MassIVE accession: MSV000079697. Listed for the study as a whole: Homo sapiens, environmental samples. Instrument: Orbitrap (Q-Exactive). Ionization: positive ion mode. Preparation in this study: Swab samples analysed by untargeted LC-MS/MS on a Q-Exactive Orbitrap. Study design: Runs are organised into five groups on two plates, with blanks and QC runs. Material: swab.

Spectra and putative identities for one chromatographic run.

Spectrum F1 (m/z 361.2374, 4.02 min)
strong (>30%): 81.070 [C6H9+] 93.070 [C7H9+] 95.086 [C7H11+] 107.086 [C8H11+] 109.101 [C8H13+] 133.101 [C10H13+] 145.101 [C11H13+] 149.096 [C10H13O+] 167.070 [C9H11O3+] 257.231
Result: The ion is C22H33O4+.

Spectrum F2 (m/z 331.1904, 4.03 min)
strong (>30%): 203.107 [C13H15O2+] 331.190 [precursor]
medium (5-30%): 81.070 [C6H9+] 95.086 [C7H11+] 137.060 [C8H9O2+] 145.065 [C10H9O+] 167.070 [C9H11O3+] 171.080 [C12H11O+] 204.110 227.143 [C16H19O+]
Result: The ion is C20H27O4+.

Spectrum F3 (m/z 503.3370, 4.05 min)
strong (>30%): 81.070 [C6H9+] 93.070 [C7H9+] 95.050 [C6H7O+] 95.086 [C7H11+] 107.086 [C8H11+] 109.101 [C8H13+] 119.086 [C9H11+] 125.096 133.101 [C10H13+] 149.096 [C10H13O+]
Result: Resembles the [M+H]+ spectrum of Enoxolone (CC1(C(=O)O)CCC2(C)CCC3(C)C(=C2C1)CC(=O)C1C2(C)CCC(O)C(C)(C)C2CCC13C, m/z 471.3469); the precursor differs by +O2. 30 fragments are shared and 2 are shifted. Likely C30H46O6, observed as [M+H]+. The link is tentative.

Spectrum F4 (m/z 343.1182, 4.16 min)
strong (>30%): 313.070 [C17H13O6+ (loss of C2H6)] 343.117 [precursor]
medium (5-30%): 81.070 [C6H9+] 95.086 [C7H11+] 107.086 [C8H11+] 109.101 [C8H13+] 226.216 243.099 314.074 328.094 [C18H16O6+•]
Result: Likely formula C19H18O6 ([M+H]+, ion C19H19O6+).

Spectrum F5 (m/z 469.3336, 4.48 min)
strong (>30%): 81.070 [C6H9+] 93.070 [C7H9+] 95.086 [C7H11+] 107.086 [C8H11+] 109.101 [C8H13+] 119.086 [C9H11+] 125.096 [C8H13O+] 147.117 [C11H15+] 163.112 [C11H15O+] 227.127 [C12H19O4+]
Result: Formula only (level 4): C30H44O4, [M+H]+.

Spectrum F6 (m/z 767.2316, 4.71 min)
strong (>30%): 365.063 [C18H14NaO7+] 395.110 [C20H20NaO7+]
medium (5-30%): 366.066 380.086 [C19H17NaO7+•] 396.113
weak (<5%): 89.060
Result: The ion is C40H40NaO14+. Likely class: Flavonoids.

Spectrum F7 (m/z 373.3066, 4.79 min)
strong (>30%): 254.248 [C16H32NO+]
medium (5-30%): 255.251 373.306 [precursor]
weak (<5%): 298.274 343.081
Result: Likely formula C20H40N2O4 ([M+H]+, ion C20H41N2O4+).
Candidates for C20H40N2O4 [M+H]+, with the chance of each: 0.51 CCCCCCCCCCCCCC(=O)NCCN(CCO)CC(=O)O; 0.49 other

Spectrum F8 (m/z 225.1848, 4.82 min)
strong (>30%): 81.070 [C6H9+] 83.086 [C6H11+] 93.070 [C7H9+] 95.086 [C7H11+] 97.102 [C7H13+] 107.086 [C8H11+] 109.101 [C8H13+] 133.101 189.164 [C14H21+ (loss of 2 H2O)] 207.174 [C14H23O+ (loss of H2O)]
Result: The ion is C14H25O2+.

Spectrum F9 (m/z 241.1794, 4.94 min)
strong (>30%): 81.070 [C6H9+] 93.070 [C7H9+] 95.086 [C7H11+] 97.065 [C6H9O+] 107.086 [C8H11+] 109.101 [C8H13+] 121.101 [C9H13+] 127.112 135.117 [C10H15+] 177.164 [C13H21+ (loss of CH2O2 + H2O)]
Result: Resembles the [M+H-H2O]+ spectrum of Brassylic acid (O=C(O)CCCCCCCCCCCC(=O)O, m/z 227.1642); the precursor differs by +CH2. (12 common, 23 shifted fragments) That gives C14H25O3+. The formula is firmer than the structure.

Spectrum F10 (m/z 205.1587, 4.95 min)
strong (>30%): 107.086 [C8H11+ (loss of C6H10O)] 145.101 [C11H13+ (loss of C3H8O)] 161.132 [C12H17+ (loss of C2H4O)] 187.148 [C14H19+ (loss of H2O)] 205.158 [precursor]
medium (5-30%): 81.070 [C6H9+] 95.086 [C7H11+] 105.070 [C8H9+] 121.101 [C9H13+ (loss of C5H8O)] 131.086 [C10H11+ (loss of C4H10O)]
Result: The ion is C14H21O+.

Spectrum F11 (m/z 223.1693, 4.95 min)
strong (>30%): 81.070 [C6H9+] 93.070 [C7H9+] 95.086 [C7H11+] 107.086 [C8H11+] 109.101 [C8H13+] 121.101 [C9H13+] 177.164 [C13H21+ (loss of CH2O2)] 187.148 [C14H19+ (loss of 2 H2O)] 205.159 [C14H21O+ (loss of H2O)] 223.169 [precursor]
Result: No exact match. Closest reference: 5-hydroxyculmorin, CC1(C)C(O)CCC2(C)C3C(O)CC2(C)C(O)C31 ([M+H-H2O]+ 237.1849), shifted by -14.0157 (-CH2). 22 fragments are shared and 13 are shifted. Ion formula C14H23O2+. The scaffold is a hypothesis.

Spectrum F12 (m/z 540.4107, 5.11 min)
strong (>30%): 199.169 [C12H23O2+]
medium (5-30%): 81.070 [C6H9+] 89.060 [C4H9O2+] 93.070 [C7H9+] 95.086 [C7H11+] 99.081 [C6H11O+] 107.086 [C8H11+] 109.101 [C8H13+] 125.096 [C8H13O+] 157.122 [C9H17O2+]
Result: The ion is C27H58NO9+. This ion alone may not settle the call.

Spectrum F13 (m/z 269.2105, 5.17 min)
strong (>30%): 155.107 [C9H15O2+]
medium (5-30%): 81.070 [C6H9+] 95.086 [C7H11+] 109.101 [C8H13+] 121.101 [C9H13+] 125.096 [C8H13O+] 141.127 [C9H17O+] 156.110 223.205 [C15H27O+ (loss of CH2O2)] 251.200 [C16H27O2+ (loss of H2O)]
Result: The ion is C16H29O3+.

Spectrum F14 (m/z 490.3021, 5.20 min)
strong (>30%): 89.060 [C4H9O2+] 133.086 [C6H13O3+] 393.320 [C21H45O6+ (loss of H3NO3S)]
medium (5-30%): 85.102 [C6H13+] 95.086 [C7H11+] 107.086 [C8H11+] 109.101 [C8H13+] 177.112 [C8H17O4+] 239.149 [C10H23O6+] 394.324
Result: Likely formula C21H44O9S ([M+NH4]+, ion C21H48NO9S+).
Candidates for C21H44O9S [M+NH4]+, with the chance of each: 0.19 CCCCCCCCCCCOCCOCCOCCOCCOCCOS(=O)(=O)O (in silico); 0.81 other

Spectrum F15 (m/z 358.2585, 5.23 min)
strong (>30%): 84.045 [C4H6NO+] 102.055 [C4H8NO2+] 130.050 [C5H8NO3+] 148.060 [C5H10NO4+] 226.216
medium (5-30%): 81.070 [C6H9+] 95.086 [C7H11+] 131.053 149.064 358.264
Result: [M+H]+ of C19H35NO5; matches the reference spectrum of CCCCCCCCCCCCCC(=O)NC(CCC(=O)O)C(=O)O. Chain, branch and double-bond positions are not determined.

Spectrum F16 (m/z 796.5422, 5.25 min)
strong (>30%): 89.060 [C4H9O2+] 133.086 [C6H13O3+]
medium (5-30%): 87.045 [C4H7O2+] 121.065 [C8H9O+] 131.070 [C6H11O3+] 147.080 [C10H11O+] 165.091 [C10H13O2+] 177.112 [C8H17O4+] 233.190 [C16H25O+] 277.216 [C18H29O2+]
Result: Likely formula C40H74O14 ([M+NH4]+, ion C40H78NO14+). Likely class: Benzene and substituted derivatives.
Candidates for C40H74O14 [M+NH4]+, with the chance of each: 0.48 Triton X-100.13, CC(C)(C)CC(C)(C)c1ccc(OCCOCCOCCOCCOCCOCCOCCOCCOCCOCCOCCOCCOCCO)cc1; 0.15 CCCCCCCCc1ccc(OCCOCCOCCOCCOCCOCCOCCOCCOCCOCCOCCOCCOCCO)cc1; 0.37 other

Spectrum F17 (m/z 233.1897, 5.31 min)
strong (>30%): 121.101 [C9H13+] 215.179 [C16H23+ (loss of H2O)] 233.190 [precursor]
medium (5-30%): 81.070 [C6H9+] 93.070 [C7H9+] 95.086 [C7H11+] 109.101 [C8H13+] 133.101 [C10H13+] 135.117 [C10H15+ (loss of C6H10O)] 147.117 [C11H15+ (loss of C5H10O)]
Result: The ion is C16H25O+.

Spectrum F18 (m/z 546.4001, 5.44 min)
strong (>30%): 89.060 133.086 451.362
medium (5-30%): 85.102 [C6H13+] 121.065 [C8H9O+] 165.091 [C10H13O2+] 177.112 247.205 [C17H27O+] 291.231 [C19H31O2+] 403.232 [C20H35O8+]
Result: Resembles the [M+NH4]+ spectrum of Nonoxynol-9 (CCCCCCCCCc1ccc(OCCOCCOCCOCCOCCOCCOCCOCCOCCO)cc1, m/z 634.4525); the precursor differs by -C4H8O2. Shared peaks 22, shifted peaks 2. That gives C29H52O8 ([M+NH4]+). The scaffold is a hypothesis.

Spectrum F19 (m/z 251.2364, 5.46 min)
strong (>30%): 81.070 [C6H9+] 95.086 [C7H11+] 109.101 [C8H13+] 183.174 [C12H23O+ (loss of C5H8)] 251.237 [precursor]
medium (5-30%): 83.086 [C6H11+] 93.070 [C7H9+] 121.101 [C9H13+] 169.159 [C11H21O+ (loss of C6H10)] 225.221 [C15H29O+ (loss of C2H2)]
Result: The ion is C17H31O+.

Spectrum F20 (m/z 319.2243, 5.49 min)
strong (>30%): 319.224 [precursor]
medium (5-30%): 81.070 [C6H9+] 85.102 [C6H13+] 89.060 95.086 [C7H11+] 121.101 [C9H13+] 135.117 [C10H15+] 151.098 233.226 [C17H29+ (loss of CH3NaO3)]
weak (<5%): 107.086 [C8H11+]
Result: The ion is C18H32NaO3+. This ion alone may not settle the call.

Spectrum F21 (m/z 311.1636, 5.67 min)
strong (>30%): 135.044 [C8H7O2+ methylenedioxybenzyl or methoxybenzoyl] 161.096 [C11H13O+ (*C(=O)c1ccc(C(C)(C)C)cc1)] 311.164 [precursor]
medium (5-30%): 136.047 162.099 177.054 [C10H9O3+ (*C(=O)CC(=O)c1ccc(OC)cc1)]
weak (<5%): 203.106 [C13H15O2+ (*C(=O)CC(=O)c1ccc(C(C)(C)C)cc1)] 255.101 [C16H15O3+ (*c1ccc(C(=O)CC(=O)c2ccc(OC)cc2)cc1)]
Result: Putatively Avobenzone (C20H22O3, [M+H]+): COc1ccc(C(=O)CC(=O)c2ccc(C(C)(C)C)cc2)cc1 A positional isomer or stereoisomer could give the same spectrum.
